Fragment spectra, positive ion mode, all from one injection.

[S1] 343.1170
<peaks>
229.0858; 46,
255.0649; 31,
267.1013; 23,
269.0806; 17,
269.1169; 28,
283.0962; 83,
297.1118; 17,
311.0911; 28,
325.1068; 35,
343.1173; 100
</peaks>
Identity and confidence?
Composition C19H19O6+; not identified further. It comes off at 321 s.
Peak assignments: 343.1173 C19H19O6+ precursor | 325.1068 C19H17O5+ loss of H2O | 311.0911 C18H15O5+ loss of CH4O | 297.1118 C18H17O4+ loss of CH2O2 | 283.0962 C17H15O4+ loss of C2H4O2 | 269.1169 C17H17O3+ loss of C2H2O3 | 269.0806 C16H13O4+ loss of C3H6O2 | 267.1013 C17H15O3+ loss of C2H4O3 | 255.0649 C15H11O4+ loss of C4H8O2 | 229.0858 C14H13O3+

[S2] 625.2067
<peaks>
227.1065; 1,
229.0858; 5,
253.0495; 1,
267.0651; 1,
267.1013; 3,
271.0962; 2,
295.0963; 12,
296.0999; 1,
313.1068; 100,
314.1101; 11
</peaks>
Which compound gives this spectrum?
Composition C36H33O10+; not identified further. It comes off at 302 s.
Peak assignments: 313.1068 C18H17O5+ | 295.0963 C18H15O4+ | 229.0858 C14H13O3+

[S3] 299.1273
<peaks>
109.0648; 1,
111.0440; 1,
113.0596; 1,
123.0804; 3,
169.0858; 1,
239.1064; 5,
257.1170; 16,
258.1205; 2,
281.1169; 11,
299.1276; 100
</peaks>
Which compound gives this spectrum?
Composition C18H19O4+; not identified further. It comes off at 311 s.
Peak assignments: 299.1276 C18H19O4+ precursor | 281.1169 C18H17O3+ loss of H2O | 257.1170 C16H17O3+ loss of C2H2O | 239.1064 C16H15O2+ loss of C2H4O2 | 169.0858 C9H13O3+ | 123.0804 C8H11O+ | 113.0596 C6H9O2+ | 111.0440 C6H7O2+ | 109.0648 C7H9O+

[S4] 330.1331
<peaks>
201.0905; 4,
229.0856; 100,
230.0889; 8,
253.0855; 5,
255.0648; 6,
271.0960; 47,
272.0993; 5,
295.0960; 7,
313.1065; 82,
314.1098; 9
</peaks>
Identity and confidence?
Composition C18H20NO5+; not identified further. It comes off at 317 s.
Peak assignments: 313.1065 C18H17O5+ loss of NH3 | 295.0960 C18H15O4+ loss of H2O + NH3 | 271.0960 C16H15O4+ loss of C2H5NO | 255.0648 C15H11O4+ loss of C3H9NO | 253.0855 C16H13O3+ loss of C2H7NO2 | 229.0856 C14H13O3+

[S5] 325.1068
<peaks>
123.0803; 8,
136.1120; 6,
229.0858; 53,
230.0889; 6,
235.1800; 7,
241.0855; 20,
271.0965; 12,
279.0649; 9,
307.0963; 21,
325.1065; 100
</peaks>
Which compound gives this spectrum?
Composition C19H17O5+; not identified further. It comes off at 293 s.
Peak assignments: 325.1065 C19H17O5+ precursor | 307.0963 C19H15O4+ loss of H2O | 279.0649 C17H11O4+ loss of C2H6O | 271.0965 C16H15O4+ loss of C3H2O | 241.0855 C15H13O3+ loss of C4H4O2 | 229.0858 C14H13O3+ loss of C5H4O2 | 123.0803 C8H11O+
Candidates for C19H16O5 [M+H]+, with the chance of each: 0.05 CC=CC=CC1=CC2=CC(=O)C3(C)OC(=O)C(C(C)=O)=C3C2=CO1 | 0.05 CCc1cc(=O)oc2c1c1c(c3oc(C)cc(=O)c32)C=C(C)CO1 | 0.90 other

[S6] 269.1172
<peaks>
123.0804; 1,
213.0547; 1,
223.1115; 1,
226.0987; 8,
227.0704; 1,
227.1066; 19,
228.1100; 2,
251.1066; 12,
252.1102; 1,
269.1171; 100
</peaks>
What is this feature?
Composition C17H17O3+; not identified further. It comes off at 320 s.
Peak assignments: 269.1171 C17H17O3+ precursor | 251.1066 C17H15O2+ loss of H2O | 227.1066 C15H15O2+ loss of C2H2O | 227.0704 C14H11O3+ loss of C3H6 | 226.0987 C15H14O2+• | 223.1115 C16H15O+ loss of CH2O2 | 213.0547 C13H9O3+ loss of C4H8

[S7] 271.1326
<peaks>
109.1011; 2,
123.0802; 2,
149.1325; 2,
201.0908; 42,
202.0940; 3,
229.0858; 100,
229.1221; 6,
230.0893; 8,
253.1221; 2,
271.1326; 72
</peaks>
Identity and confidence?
Composition C17H19O3+; not identified further. It comes off at 302 s.
Peak assignments: 271.1326 C17H19O3+ precursor | 229.1221 C15H17O2+ loss of C2H2O | 229.0858 C14H13O3+ loss of C3H6 | 201.0908 C13H13O2+ loss of C4H6O

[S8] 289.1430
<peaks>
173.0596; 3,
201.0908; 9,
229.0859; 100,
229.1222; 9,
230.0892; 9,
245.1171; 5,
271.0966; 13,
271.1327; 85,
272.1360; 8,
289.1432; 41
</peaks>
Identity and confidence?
Ion C17H21O4+, likely [M+H]+ of C17H20O4; structure open. It comes off at 295 s.
Peak assignments: 289.1432 C17H21O4+ precursor | 271.1327 C17H19O3+ loss of H2O | 245.1171 C15H17O3+ loss of C2H4O | 229.1222 C15H17O2+ loss of C2H4O2 | 229.0859 C14H13O3+ loss of C3H8O | 201.0908 C13H13O2+ loss of C4H8O2
Candidates for C17H20O4 [M+H]+, with the chance of each: 0.24 Phaeochromycin D, CCCc1cc(=O)c2c(CC(=O)CC(C)O)cccc2o1 | 0.76 other

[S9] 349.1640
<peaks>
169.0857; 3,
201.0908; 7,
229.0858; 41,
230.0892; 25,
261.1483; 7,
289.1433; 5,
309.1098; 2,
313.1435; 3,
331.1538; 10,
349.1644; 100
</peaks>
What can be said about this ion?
Composition C19H25O6+; not identified further. It comes off at 320 s.
Peak assignments: 349.1644 C19H25O6+ precursor | 331.1538 C19H23O5+ loss of H2O | 313.1435 C19H21O4+ loss of 2 H2O | 289.1433 C17H21O4+ loss of C2H4O2 | 261.1483 C16H21O3+ loss of C3H4O3 | 229.0858 C14H13O3+ | 201.0908 C13H13O2+ | 169.0857 C9H13O3+

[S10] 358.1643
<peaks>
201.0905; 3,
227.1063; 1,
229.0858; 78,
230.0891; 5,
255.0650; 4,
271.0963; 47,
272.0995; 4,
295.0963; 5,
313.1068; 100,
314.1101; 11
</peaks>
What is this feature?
Composition C20H24NO5+; not identified further. It comes off at 316 s.
Peak assignments: 313.1068 C18H17O5+ loss of C2H7N | 295.0963 C18H15O4+ loss of C2H9NO | 271.0963 C16H15O4+ loss of C4H9NO | 255.0650 C15H11O4+ | 229.0858 C14H13O3+

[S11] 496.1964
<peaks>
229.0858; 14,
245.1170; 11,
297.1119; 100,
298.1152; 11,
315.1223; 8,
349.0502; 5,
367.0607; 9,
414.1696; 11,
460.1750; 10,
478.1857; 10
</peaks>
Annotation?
Best ion formula, uncertain: C27H30NO8+. It comes off at 293 s.
Peak assignments: 478.1857 C27H28NO7+ loss of H2O | 460.1750 C27H26NO6+ loss of 2 H2O | 414.1696 C26H24NO4+ loss of CH6O4 | 315.1223 C18H19O5+ | 297.1119 C18H17O4+ | 245.1170 C15H17O3+ | 229.0858 C14H13O3+

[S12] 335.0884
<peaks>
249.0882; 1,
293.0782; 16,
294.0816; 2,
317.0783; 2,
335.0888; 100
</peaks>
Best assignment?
Composition C18H16NaO5+; not identified further. It comes off at 319 s.
Peak assignments: 335.0888 C18H16NaO5+ precursor | 317.0783 C18H14NaO4+ loss of H2O | 293.0782 C16H14NaO4+ loss of C2H2O

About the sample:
Sample origin: Streptomyces sp.
MS platform: Q Exactive
Preparation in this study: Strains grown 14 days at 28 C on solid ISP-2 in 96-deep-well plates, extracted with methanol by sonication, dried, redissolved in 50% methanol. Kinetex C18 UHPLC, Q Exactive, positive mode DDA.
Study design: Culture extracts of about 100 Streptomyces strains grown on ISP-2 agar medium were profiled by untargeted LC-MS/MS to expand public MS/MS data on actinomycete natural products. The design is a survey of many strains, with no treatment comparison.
This injection: method: C18 reversed phase, positive mode DDA, Q Exactive; medium: ISP-2 agar; material: culture extract; extract: methanol; time: 14 days
Title: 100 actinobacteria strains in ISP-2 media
